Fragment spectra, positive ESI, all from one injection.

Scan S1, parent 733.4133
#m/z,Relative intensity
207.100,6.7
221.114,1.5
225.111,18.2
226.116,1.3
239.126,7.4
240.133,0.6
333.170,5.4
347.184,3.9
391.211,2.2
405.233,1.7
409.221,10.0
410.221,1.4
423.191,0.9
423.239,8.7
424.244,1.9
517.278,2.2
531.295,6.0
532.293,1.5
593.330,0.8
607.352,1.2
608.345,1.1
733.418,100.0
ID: Ion C38H62NaO12+, likely [M+Na]+ of C38H62O12; structure open. Class: Carboxylic acids and derivatives. (p = 0.92). tR 4.2 min.

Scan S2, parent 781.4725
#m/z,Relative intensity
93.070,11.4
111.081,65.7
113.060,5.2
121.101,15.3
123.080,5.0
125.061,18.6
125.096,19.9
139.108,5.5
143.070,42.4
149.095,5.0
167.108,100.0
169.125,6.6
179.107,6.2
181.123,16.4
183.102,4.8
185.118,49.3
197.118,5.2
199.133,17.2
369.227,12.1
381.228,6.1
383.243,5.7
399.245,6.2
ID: Ion C42H69O13+, likely [M+H]+ of C42H68O13; structure open. (p = 0.93). tR 4.7 min.

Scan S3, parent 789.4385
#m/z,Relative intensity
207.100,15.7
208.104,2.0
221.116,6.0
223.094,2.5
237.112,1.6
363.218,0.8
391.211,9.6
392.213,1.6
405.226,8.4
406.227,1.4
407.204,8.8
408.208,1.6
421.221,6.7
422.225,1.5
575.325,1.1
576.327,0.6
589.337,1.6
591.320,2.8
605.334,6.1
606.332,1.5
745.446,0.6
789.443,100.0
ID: Ion C41H66NaO13+, likely [M+Na]+ of C41H66O13; structure open. Class: Macrolides and analogues. (p = 0.97). tR 4.6 min.

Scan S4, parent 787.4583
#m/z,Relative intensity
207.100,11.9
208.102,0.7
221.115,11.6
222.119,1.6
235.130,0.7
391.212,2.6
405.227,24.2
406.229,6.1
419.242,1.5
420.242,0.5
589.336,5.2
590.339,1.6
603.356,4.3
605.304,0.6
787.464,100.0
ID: Composition C42H68NaO12+; not identified further. Class: Macrolides and analogues. (p = 0.96). tR 5.2 min.

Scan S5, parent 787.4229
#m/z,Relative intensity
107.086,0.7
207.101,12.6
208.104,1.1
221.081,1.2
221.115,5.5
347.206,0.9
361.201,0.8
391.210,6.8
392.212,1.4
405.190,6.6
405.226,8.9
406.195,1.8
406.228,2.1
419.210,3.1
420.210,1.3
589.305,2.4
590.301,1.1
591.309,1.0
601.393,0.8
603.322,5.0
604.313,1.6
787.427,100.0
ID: Ion C41H64NaO13+, likely [M+Na]+ of C41H64O13; structure open. Class: Macrolides and analogues. (p = 0.90). tR 4.8 min.
Structure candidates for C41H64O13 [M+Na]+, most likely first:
CCC1CC2CCC(O2)C(C)C(=O)OC(CO)CC2C=CC(O2)C(C)C(=O)OC(C)CC2CCC(O2)C(C)C(=O)OC(C)CC2CCC(O2)C(C)C(=O)O1 (in silico) (13%)
other (87%)

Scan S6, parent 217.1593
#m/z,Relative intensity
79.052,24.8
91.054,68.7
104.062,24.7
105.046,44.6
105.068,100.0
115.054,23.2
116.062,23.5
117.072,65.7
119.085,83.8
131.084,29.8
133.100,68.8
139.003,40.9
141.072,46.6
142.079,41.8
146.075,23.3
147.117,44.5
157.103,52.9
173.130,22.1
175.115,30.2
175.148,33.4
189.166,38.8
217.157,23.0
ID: Composition C15H21O+; not identified further. Class: Prenol lipids. (p = 0.99). tR 3.1 min.
Structure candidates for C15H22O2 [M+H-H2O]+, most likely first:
Procurcumenol, CC1=CC(=O)C(=C(C)C)CC2C1CCC2(C)O (14%)
C=C1CCC=C(CO)C(=O)CC2C1CC2(C)C (3%)
other (83%)

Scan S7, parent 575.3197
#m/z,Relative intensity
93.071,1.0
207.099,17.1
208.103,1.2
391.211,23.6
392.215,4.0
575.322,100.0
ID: Ion C30H48NaO9+, likely [M+Na]+ of C30H48O9; structure open. (p = 0.91). tR 4.4 min.
Structure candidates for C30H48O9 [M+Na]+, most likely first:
CC1CC2CCC(O2)C(C)C(=O)OC(C)CC2CCC(O2)C(C)C(=O)OC(C)CC2CCC(O2)C(C)C(=O)O1 (46%)
CCC1CC2CC(O2)C(C)C(=O)OC(C)CC2CCC(O2)C(C)C(=O)OC(C)CC2CCC(O2)C(C)C(=O)O1 (in silico) (3%)
other (51%)

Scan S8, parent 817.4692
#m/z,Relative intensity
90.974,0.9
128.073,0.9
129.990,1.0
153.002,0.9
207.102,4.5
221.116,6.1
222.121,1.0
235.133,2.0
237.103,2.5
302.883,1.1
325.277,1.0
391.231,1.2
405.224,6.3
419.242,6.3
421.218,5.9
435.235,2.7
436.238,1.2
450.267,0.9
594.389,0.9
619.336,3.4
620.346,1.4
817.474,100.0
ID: Ion C43H70NaO13+, likely [M+Na]+ of C43H70O13; structure open. (p = 0.94). tR 4.9 min.

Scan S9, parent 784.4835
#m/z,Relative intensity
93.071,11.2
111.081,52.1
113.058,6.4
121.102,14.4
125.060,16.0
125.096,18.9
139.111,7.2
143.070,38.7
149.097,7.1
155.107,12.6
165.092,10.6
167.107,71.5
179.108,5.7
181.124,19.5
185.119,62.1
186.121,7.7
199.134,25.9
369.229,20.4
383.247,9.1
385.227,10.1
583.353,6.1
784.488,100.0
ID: Ion C41H70NO13+, likely [M+NH4]+ of C41H66O13; structure open. (p = 0.96). tR 4.9 min.

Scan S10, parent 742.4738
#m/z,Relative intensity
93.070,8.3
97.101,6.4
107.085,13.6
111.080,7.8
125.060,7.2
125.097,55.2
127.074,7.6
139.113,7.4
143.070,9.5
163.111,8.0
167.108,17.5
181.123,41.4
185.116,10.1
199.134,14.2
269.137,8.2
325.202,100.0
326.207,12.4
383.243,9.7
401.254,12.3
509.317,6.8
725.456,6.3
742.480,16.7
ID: Ion C39H68NO12+, likely [M+NH4]+ of C39H64O12; structure open. Class: Carboxylic acids and derivatives. (p = 0.96). tR 4.4 min.

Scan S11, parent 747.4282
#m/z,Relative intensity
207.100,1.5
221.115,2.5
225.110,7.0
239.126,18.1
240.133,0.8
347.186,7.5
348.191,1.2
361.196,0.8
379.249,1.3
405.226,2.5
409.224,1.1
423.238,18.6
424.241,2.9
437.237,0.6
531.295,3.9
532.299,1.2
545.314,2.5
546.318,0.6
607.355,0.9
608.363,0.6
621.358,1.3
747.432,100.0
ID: Ion C39H64NaO12+, likely [M+Na]+ of C39H64O12; structure open. Class: Carboxylic acids and derivatives. (p = 0.93). tR 4.4 min.

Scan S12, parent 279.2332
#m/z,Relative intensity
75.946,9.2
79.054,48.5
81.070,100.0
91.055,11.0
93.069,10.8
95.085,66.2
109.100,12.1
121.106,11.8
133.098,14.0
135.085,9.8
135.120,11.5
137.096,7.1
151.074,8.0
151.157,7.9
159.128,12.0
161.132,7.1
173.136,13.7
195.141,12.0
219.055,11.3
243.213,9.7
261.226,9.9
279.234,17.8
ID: Composition C18H31O2+; not identified further. (p = 0.98). tR 3.9 min.

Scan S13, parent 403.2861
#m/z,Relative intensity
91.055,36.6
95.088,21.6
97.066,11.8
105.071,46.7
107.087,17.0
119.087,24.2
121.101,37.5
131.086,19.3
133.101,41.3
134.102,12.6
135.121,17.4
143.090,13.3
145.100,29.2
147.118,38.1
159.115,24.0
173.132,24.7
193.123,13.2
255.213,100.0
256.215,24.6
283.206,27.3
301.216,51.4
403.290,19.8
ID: Composition C25H39O4+; not identified further. Class: Prenol lipids. (p = 1.00). tR 4.0 min.

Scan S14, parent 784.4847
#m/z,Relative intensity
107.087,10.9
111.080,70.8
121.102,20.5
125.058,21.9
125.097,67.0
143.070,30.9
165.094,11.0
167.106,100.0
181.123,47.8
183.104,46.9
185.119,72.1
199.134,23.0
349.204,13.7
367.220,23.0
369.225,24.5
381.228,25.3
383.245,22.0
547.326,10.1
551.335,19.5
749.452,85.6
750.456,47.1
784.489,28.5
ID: Composition C41H70NO13+; not identified further. (p = 1.00). tR 4.2 min.

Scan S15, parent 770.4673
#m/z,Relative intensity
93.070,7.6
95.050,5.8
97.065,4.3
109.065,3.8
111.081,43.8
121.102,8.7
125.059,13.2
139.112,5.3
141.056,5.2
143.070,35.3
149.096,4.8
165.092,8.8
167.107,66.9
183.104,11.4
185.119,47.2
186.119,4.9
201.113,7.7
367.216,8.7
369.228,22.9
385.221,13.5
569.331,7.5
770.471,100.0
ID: Ion C40H68NO13+, likely [M+NH4]+ of C40H64O13; structure open. Class: Macrolides and analogues. (p = 0.99). tR 4.4 min.

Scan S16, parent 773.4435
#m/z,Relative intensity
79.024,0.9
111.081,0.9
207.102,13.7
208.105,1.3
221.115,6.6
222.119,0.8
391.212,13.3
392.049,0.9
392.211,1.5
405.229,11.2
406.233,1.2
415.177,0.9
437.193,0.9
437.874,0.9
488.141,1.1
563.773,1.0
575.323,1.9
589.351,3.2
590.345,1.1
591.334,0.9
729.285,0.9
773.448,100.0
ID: Monactin, CCC1CC2CCC(O2)C(C)C(=O)OC(C)CC2CCC(O2)C(C)C(=O)OC(C)CC2CCC(O2)C(C)C(=O)OC(C)CC2CCC(O2)C(C)C(=O)O1; C41H66O12, [M+Na]+. No standard was run. Class: Macrolides and analogues. (p = 0.94). tR 5.5 min.
Structure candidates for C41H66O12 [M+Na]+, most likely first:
Monactin, CCC1CC2CCC(O2)C(C)C(=O)OC(C)CC2CCC(O2)C(C)C(=O)OC(C)CC2CCC(O2)C(C)C(=O)OC(C)CC2CCC(O2)C(C)C(=O)O1 (94%)
other (6%)

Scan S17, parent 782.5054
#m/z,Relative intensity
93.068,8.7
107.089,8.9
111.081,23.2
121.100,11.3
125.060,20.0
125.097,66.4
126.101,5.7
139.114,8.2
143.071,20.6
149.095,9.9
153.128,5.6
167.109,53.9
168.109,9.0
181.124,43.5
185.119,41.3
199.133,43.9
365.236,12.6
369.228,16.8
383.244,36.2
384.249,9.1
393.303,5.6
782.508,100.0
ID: Composition C42H72NO12+; not identified further. Class: Macrolides and analogues. (p = 1.00). tR 5.2 min.

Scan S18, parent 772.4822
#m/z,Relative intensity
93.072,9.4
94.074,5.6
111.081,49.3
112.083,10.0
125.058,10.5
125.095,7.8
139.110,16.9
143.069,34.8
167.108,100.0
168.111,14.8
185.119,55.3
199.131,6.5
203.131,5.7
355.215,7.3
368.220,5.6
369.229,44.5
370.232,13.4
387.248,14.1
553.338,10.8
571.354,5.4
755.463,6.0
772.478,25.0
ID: Ion C40H70NO13+, likely [M+NH4]+ of C40H66O13; structure open. Class: Carboxylic acids and derivatives. (p = 0.93). tR 4.2 min.
Structure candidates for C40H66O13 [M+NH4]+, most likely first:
CC(O)CC1CCC(C(C)C(=O)OC(C)CC2CCC(C(C)C(=O)OC(C)CC3CCC(C(C)C(=O)OC(C)CC4CCC(C(C)C(=O)O)O4)O3)O2)O1 (in silico) (19%)
other (81%)

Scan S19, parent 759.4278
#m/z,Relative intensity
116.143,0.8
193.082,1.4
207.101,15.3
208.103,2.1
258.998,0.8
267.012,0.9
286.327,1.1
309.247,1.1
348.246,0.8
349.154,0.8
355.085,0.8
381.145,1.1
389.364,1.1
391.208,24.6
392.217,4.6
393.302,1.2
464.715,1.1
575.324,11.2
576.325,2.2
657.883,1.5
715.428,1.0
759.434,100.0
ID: Composition C40H64NaO12+; not identified further. Class: Macrolides and analogues. (p = 0.99). tR 5.2 min.

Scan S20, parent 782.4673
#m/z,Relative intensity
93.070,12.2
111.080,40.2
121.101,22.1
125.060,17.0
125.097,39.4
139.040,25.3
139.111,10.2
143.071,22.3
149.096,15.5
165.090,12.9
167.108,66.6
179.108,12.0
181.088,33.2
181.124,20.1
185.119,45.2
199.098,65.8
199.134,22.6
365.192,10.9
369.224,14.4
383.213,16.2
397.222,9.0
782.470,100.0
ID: Composition C41H68NO13+; not identified further. (p = 0.96). tR 4.8 min.

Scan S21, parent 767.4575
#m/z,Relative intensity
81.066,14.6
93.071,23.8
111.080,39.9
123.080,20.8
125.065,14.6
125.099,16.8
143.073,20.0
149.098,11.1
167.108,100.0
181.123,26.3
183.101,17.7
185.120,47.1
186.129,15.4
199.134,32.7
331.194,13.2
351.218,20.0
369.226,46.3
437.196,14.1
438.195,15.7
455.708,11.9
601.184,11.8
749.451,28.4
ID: Composition C41H67O13+; not identified further. (p = 0.98). tR 4.7 min.

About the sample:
Instrument: Maxis II HD Bruker q-TOF
Preparation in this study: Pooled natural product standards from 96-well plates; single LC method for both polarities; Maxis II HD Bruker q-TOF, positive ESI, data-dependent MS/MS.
Run type: standard
Dataset: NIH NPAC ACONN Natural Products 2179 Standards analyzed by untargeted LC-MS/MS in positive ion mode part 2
